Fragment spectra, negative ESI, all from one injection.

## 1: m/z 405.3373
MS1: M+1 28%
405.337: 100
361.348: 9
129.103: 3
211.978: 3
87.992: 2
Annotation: Ion formula C26H45O3-; adduct and structure open. Confidence 0.98. RT 718 s. CE 21.5.
Peak assignments: 405.337 = C26H45O3- precursor | 361.348 = C25H45O- (loss of CO2)

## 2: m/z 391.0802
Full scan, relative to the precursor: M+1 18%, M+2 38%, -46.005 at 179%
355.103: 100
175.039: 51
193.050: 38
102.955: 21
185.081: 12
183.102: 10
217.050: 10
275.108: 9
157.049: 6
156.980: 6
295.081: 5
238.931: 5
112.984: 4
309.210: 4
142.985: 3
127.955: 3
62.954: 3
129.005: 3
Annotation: Ion formula C16H20ClO9-; adduct and structure open. Class: Cinnamic acids and derivatives. Confidence 0.98. RT 57 s. CE 21.5.
Peak assignments: 355.103 = C16H19O9- (loss of HCl) | 193.050 = C10H9O4- (loss of C6H11ClO5) | 185.081 = C9H13O4- | 183.102 = C10H15O3- | 175.039 = C10H7O3-

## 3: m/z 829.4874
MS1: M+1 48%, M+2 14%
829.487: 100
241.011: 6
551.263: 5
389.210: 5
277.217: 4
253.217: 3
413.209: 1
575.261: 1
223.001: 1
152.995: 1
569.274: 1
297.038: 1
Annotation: Head-group and chain ions give phosphatidylinositol: PI 16:1_18:3, C43H75O13P, [M-H]-. RT 581 s. CE 21.5.
Peak assignments: 829.487 = C43H74O13P- precursor | 575.261 = C27H44O11P- | 569.274 = C25H46O12P- | 551.263 = C25H44O11P- | 413.209 = C21H34O6P- | 389.210 = C19H34O6P- | 297.038 = C9H14O9P- | 277.217 = C18H29O2- | 253.217 = C16H29O2- | 241.011 = C6H10O8P- | 223.001 = C6H8O7P- | 152.995 = C3H6O5P-

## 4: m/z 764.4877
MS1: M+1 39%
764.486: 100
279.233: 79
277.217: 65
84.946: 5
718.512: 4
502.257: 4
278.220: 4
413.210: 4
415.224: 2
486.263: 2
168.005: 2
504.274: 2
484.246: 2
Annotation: Level 3: related to *OCC(COP(=O)(O)OC)O* with * = 2 chains, 36:5 in total, with +C2H3NO (+57.0215 Da). Ion C42H71NO9P-, neutral C42H72NO9P. The formula is firmer than the structure. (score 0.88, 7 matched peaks). RT 588 s. CE 21.5.
Peak assignments: 764.486 = C42H71NO9P- precursor | 504.274 = C24H43NO8P- | 502.257 = C24H41NO8P- | 486.263 = C24H41NO7P- | 484.246 = C24H39NO7P- | 279.233 = C18H31O2- | 277.217 = C18H29O2-

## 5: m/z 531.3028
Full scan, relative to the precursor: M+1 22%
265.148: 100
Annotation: Ion formula C24H51O8S2-; adduct and structure open. Class: Organic sulfuric acids and derivatives. This ion alone may not settle the call. Confidence 0.98. RT 69 s. CE 21.5.
Peak assignments: 265.148 = C12H25O4S-

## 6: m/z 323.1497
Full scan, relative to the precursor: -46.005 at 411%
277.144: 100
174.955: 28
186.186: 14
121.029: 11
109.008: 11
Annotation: Ion formula C17H23O6-; adduct and structure open. Confidence 1.00. RT 126 s. CE 21.5.
Peak assignments: 277.144 = C16H21O4- (loss of CH2O2) | 121.029 = C7H5O2-

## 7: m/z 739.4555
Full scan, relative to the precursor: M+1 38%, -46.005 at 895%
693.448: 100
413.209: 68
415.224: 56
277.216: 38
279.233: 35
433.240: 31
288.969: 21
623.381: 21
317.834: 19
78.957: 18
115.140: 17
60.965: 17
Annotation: Ion formula C40H68O10P-; adduct and structure open. Class: Glycerophospholipids. Confidence 0.99. RT 640 s. CE 21.5.
Peak assignments: 693.448 = C39H66O8P- (loss of CH2O2) | 415.224 = C21H36O6P- | 413.209 = C21H34O6P- | 279.233 = C18H31O2- | 277.216 = C18H29O2-

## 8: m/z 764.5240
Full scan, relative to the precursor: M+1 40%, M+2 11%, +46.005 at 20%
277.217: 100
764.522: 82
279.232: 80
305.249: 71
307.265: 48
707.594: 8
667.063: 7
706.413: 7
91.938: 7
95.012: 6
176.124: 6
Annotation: Ion formula C43H75NO8P-; adduct and structure open. Class: Glycerophospholipids. Confidence 1.00. RT 754 s. CE 21.5.
Peak assignments: 764.522 = C43H75NO8P- precursor | 307.265 = C20H35O2- | 305.249 = C20H33O2- | 279.232 = C18H31O2- | 277.217 = C18H29O2-

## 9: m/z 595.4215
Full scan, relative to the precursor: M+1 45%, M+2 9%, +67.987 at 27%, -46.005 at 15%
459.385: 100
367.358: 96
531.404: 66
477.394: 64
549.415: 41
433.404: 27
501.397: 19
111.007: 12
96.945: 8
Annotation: Ion formula C34H59O8-; adduct and structure open. Confidence 0.98. RT 758 s. CE 21.5.
Peak assignments: 549.415 = C33H57O6- (loss of CH2O2) | 531.404 = C33H55O5- (loss of CH2O2 + H2O) | 477.394 = C30H53O4- (loss of C4H6O4) | 459.385 = C30H51O3- (loss of C4H8O5) | 433.404 = C29H53O2- (loss of C5H6O6) | 367.358 = C24H47O2-

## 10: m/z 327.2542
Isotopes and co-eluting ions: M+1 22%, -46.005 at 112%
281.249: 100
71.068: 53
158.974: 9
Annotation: Ion formula C19H35O4-; adduct and structure open. Confidence 1.00. RT 384 s. CE 21.5.
Peak assignments: 281.249 = C18H33O2- (loss of CH2O2)

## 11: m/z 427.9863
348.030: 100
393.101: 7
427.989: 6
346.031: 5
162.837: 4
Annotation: Formula only (level 4): C14H11N3O9S2, [M-H]-. RT 71 s. CE 21.5.
Peak assignments: 427.989 = C14H10N3O9S2- precursor | 348.030 = C14H10N3O6S- (loss of SO3) | 346.031 = C14H8N3O8- (loss of H2OS2)

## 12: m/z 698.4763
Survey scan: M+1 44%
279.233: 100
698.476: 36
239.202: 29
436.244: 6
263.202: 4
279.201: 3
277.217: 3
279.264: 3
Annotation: C38H69NO8P-; most likely C38H70NO8P as [M-H]-. No structure assigned. Class: Glycerophospholipids. Confidence 1.00. RT 686 s. CE 21.5.
Peak assignments: 698.476 = C38H69NO8P- precursor | 279.233 = C18H31O2- | 263.202 = C17H27O2- | 239.202 = C15H27O2-

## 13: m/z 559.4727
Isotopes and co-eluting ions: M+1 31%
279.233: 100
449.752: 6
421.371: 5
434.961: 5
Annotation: Ion formula C36H63O4-; adduct and structure open. Confidence 0.92. RT 295 s. CE 21.5.
Peak assignments: 279.233 = C18H31O2-

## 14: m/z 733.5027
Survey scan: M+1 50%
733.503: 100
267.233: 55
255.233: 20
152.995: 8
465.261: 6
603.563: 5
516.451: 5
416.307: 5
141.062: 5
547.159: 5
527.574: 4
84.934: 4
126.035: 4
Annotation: [M-H]- of PG 16:0_17:1, C39H75O10P (rule-based lipid annotation). RT 779 s. CE 21.5.
Peak assignments: 733.503 = C39H74O10P- precursor | 465.261 = C22H42O8P- | 267.233 = C17H31O2- | 255.233 = C16H31O2- | 152.995 = C3H6O5P-

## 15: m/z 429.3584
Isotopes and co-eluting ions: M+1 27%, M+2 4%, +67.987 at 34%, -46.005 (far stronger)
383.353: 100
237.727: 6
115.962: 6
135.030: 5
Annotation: Ion formula C25H49O5-; adduct and structure open. Confidence 0.99. RT 722 s. CE 21.5.
Peak assignments: 383.353 = C24H47O3- (loss of CH2O2) | 135.030 = C4H7O5-

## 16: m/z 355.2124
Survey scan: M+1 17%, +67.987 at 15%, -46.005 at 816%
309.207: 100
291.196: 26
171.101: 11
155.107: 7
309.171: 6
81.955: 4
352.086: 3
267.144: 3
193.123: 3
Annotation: Ion formula C19H31O6-; adduct and structure open. Confidence 1.00. RT 73 s. CE 21.5.
Peak assignments: 309.207 = C18H29O4- (loss of CH2O2) | 309.171 = C17H25O5- (loss of C2H6O) | 291.196 = C18H27O3- (loss of CH2O2 + H2O) | 155.107 = C9H15O2-

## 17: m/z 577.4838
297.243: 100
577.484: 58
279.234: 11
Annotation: C36H65O5-; most likely C36H66O5 as [M-H]-. No structure assigned. Class: Fatty Acyls. Confidence 0.95. RT 582 s. CE 21.5.
Candidates for C36H66O5 [M-H]-, with the chance of each: CCCCCCC(O)CC=CCCCCCCCC(=O)OC(CC=CCCCCCCCC(=O)O)CCCCCC, p=0.14 | CCCCCCC(O)CC=CCCCCCCCC(=O)OC(=O)CCCCCCCC=CCC(O)CCCCCC, p=0.06 | 13-[(Z)-13-hydroxyoctadec-9-enoyl]oxyoctadec-9-enoic acid, CCCCCC(O)CCC=CCCCCCCCC(=O)OC(CCC=CCCCCCCCC(=O)O)CCCCC, p=0.06 | CCCCCCC(CC=CCCCCCCCC(=O)O)OC(CC=CCCCCCCCC(=O)O)CCCCCC, p=0.05 | 12-[(12R)-12-hydroxyoctadec-9-enoyl]oxyoctadec-2-enoic acid, CCCCCCC(O)CC=CCCCCCCCC(=O)OC(CCCCCC)CCCCCCCCC=CC(=O)O, p=0.04 | not listed, p=0.65
Peak assignments: 577.484 = C36H65O5- precursor | 297.243 = C18H33O3- | 279.234 = C18H31O2-

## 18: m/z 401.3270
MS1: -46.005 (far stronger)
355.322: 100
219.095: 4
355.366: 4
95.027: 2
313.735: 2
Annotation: Ion formula C23H45O5-; adduct and structure open. Confidence 0.97. RT 583 s. CE 21.5.
Peak assignments: 355.322 = C22H43O3- (loss of CH2O2)

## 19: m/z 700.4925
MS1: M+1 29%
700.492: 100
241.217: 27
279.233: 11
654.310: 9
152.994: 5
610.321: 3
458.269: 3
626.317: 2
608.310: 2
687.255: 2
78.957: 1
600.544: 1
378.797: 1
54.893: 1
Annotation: Tentative composition C38H71NO8P-. RT 577 s. CE 21.5.
Peak assignments: 700.492 = C38H71NO8P- precursor | 279.233 = C18H31O2- | 241.217 = C15H29O2-

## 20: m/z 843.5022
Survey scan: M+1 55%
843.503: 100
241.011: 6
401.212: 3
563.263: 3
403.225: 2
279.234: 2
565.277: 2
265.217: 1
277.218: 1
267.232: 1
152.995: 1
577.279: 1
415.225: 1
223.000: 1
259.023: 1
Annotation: Level 3: PI 35:4 | C44H77O13P | [M-H]-. RT 588 s. CE 21.5.
Peak assignments: 843.503 = C44H76O13P- precursor | 565.277 = C26H46O11P- | 563.263 = C26H44O11P- | 415.225 = C21H36O6P- | 403.225 = C20H36O6P- | 401.212 = C27H29O3- | 279.234 = C18H31O2- | 277.218 = C18H29O2- | 267.232 = C17H31O2- | 265.217 = C17H29O2- | 259.023 = C6H12O9P- | 241.011 = C6H10O8P- | 223.000 = C6H8O7P- | 152.995 = C3H6O5P-

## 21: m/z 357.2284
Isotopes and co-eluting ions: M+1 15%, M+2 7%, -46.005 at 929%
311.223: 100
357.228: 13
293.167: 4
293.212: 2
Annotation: Ion formula C19H33O6-; adduct and structure open. Confidence 0.99. RT 70 s. CE 21.5.
Peak assignments: 357.228 = C19H33O6- precursor | 311.223 = C18H31O4- (loss of CH2O2)

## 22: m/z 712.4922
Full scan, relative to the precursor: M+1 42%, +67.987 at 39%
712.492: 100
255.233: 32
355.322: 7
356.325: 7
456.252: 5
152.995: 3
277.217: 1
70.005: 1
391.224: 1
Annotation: Lipid PE 34:3 (C39H72NO8P, [M-H]-); chains and positions are not fixed. Confidence 0.92. RT 588 s. CE 21.5.
Peak assignments: 712.492 = C39H71NO8P- precursor | 456.252 = C23H39NO6P- | 355.322 = C22H43O3- | 277.217 = C18H29O2- | 255.233 = C16H31O2-

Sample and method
Sample origin: Solanum lycopersicum
Instrument: Thermo Q Exactive Plus Orbitrap
Study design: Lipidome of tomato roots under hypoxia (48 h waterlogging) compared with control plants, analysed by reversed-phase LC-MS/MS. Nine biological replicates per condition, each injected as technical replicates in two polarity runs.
Method: C30 reversed phase, negative mode
Material: roots
Extract: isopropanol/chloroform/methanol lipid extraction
Treatment: hypoxia (48 h waterlogging)
Strain: Moneymaker
Title: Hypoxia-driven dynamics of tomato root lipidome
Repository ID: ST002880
